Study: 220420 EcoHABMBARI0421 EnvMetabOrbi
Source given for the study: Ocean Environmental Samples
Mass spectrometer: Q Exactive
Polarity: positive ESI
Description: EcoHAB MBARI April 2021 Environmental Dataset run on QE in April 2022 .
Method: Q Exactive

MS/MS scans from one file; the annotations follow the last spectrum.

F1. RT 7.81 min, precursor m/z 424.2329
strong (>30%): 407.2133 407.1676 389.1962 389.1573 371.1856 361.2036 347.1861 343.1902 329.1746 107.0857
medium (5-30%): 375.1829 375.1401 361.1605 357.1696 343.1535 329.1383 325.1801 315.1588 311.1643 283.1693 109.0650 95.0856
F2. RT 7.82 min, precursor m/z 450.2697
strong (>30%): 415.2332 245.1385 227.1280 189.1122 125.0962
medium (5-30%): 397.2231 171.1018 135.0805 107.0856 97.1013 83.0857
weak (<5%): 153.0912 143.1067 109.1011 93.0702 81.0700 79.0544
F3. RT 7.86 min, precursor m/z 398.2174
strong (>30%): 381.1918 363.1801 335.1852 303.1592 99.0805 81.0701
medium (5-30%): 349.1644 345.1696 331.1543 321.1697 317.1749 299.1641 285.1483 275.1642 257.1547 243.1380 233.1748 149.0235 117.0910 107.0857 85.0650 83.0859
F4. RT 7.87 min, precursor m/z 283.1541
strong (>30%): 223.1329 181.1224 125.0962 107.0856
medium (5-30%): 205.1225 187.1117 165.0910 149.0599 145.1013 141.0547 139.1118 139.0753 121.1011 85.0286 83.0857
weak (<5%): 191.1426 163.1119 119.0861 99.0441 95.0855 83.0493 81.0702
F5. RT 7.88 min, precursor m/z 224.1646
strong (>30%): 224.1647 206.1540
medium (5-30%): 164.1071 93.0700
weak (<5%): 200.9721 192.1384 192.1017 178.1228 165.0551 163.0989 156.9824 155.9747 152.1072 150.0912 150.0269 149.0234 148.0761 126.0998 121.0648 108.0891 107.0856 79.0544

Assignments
F1 (424.2329): C22H34NO7+; most likely C22H30O7 as [M+NH4]+. No structure assigned.
Peak formulas, by exact mass: 389.1962 C22H29O6+ (loss of H2O + NH3); 371.1856 C22H27O5+ (loss of 2 H2O + NH3); 357.1696 C21H25O5+ (loss of CH9NO2); 347.1861 C20H27O5+ (loss of C2H7NO2); 343.1902 C21H27O4+ (loss of CH7NO3); 343.1535 C20H23O5+ (loss of C2H11NO2); 329.1746 C20H25O4+ (loss of C2H9NO3); 329.1383 C19H21O5+ (loss of C3H13NO2); 325.1801 C21H25O3+ (loss of CH9NO4); 315.1588 C19H23O4+; 311.1643 C20H23O3+; 283.1693 C19H23O2+; 109.0650 C7H9O+; 107.0857 C8H11+; 95.0856 C7H11+
F2 (450.2697): Best ion formula, uncertain: C21H40NO9+.
Peak formulas, by exact mass: 415.2332 C21H35O8+ (loss of H2O + NH3); 397.2231 C21H33O7+ (loss of 2 H2O + NH3); 245.1385 C12H21O5+; 227.1280 C12H19O4+; 189.1122 C9H17O4+; 171.1018 C9H15O3+; 153.0912 C9H13O2+; 135.0805 C9H11O+; 125.0962 C8H13O+; 107.0856 C8H11+; 97.1013 C7H13+; 83.0857 C6H11+
F3 (398.2174): C20H32NO7+; most likely C20H28O7 as [M+NH4]+. No structure assigned.
Peak formulas, by exact mass: 381.1918 C20H29O7+ (loss of NH3); 363.1801 C20H27O6+ (loss of H2O + NH3); 349.1644 C19H25O6+ (loss of CH7NO); 345.1696 C20H25O5+ (loss of 2 H2O + NH3); 335.1852 C19H27O5+ (loss of CH5NO2); 331.1543 C19H23O5+ (loss of CH9NO2); 321.1697 C18H25O5+ (loss of C2H7NO2); 317.1749 C19H25O4+ (loss of CH7NO3); 303.1592 C18H23O4+ (loss of C2H9NO3); 299.1641 C19H23O3+ (loss of CH9NO4); 285.1483 C18H21O3+; 275.1642 C17H23O3+; 257.1547 C17H21O2+; 233.1748 C12H25O4+; 149.0235 C8H5O3+; 117.0910 C6H13O2+; 107.0857 C8H11+; 99.0805 C6H11O+; 85.0650 C5H9O+; 83.0859 C6H11+; 81.0701 C6H9+
F4 (283.1541): Ion formula C15H23O5+; adduct and structure open.
Peak formulas, by exact mass: 223.1329 C13H19O3+ (loss of C2H4O2); 205.1225 C13H17O2+ (loss of C2H6O3); 187.1117 C13H15O+ (loss of C2H8O4); 181.1224 C11H17O2+; 165.0910 C10H13O2+; 163.1119 C11H15O+; 149.0599 C9H9O2+; 145.1013 C11H13+; 141.0547 C7H9O3+; 139.1118 C9H15O+; 139.0753 C8H11O2+; 125.0962 C8H13O+; 121.1011 C9H13+; 107.0856 C8H11+; 85.0286 C4H5O2+; 83.0857 C6H11+; 83.0493 C5H7O+; 81.0702 C6H9+
F5 (224.1646): C13H22NO2+; most likely C13H21NO2 as [M+H]+. No structure assigned.
Peak formulas, by exact mass: 224.1647 C13H22NO2+ (precursor); 206.1540 C13H20NO+ (loss of H2O); 178.1228 C11H16NO+ (loss of C2H6O); 164.1071 C10H14NO+ (loss of C3H8O); 152.1072 C9H14NO+ (loss of C4H8O); 150.0912 C9H12NO+ (loss of C4H10O); 121.0648 C8H9O+; 93.0700 C7H9+
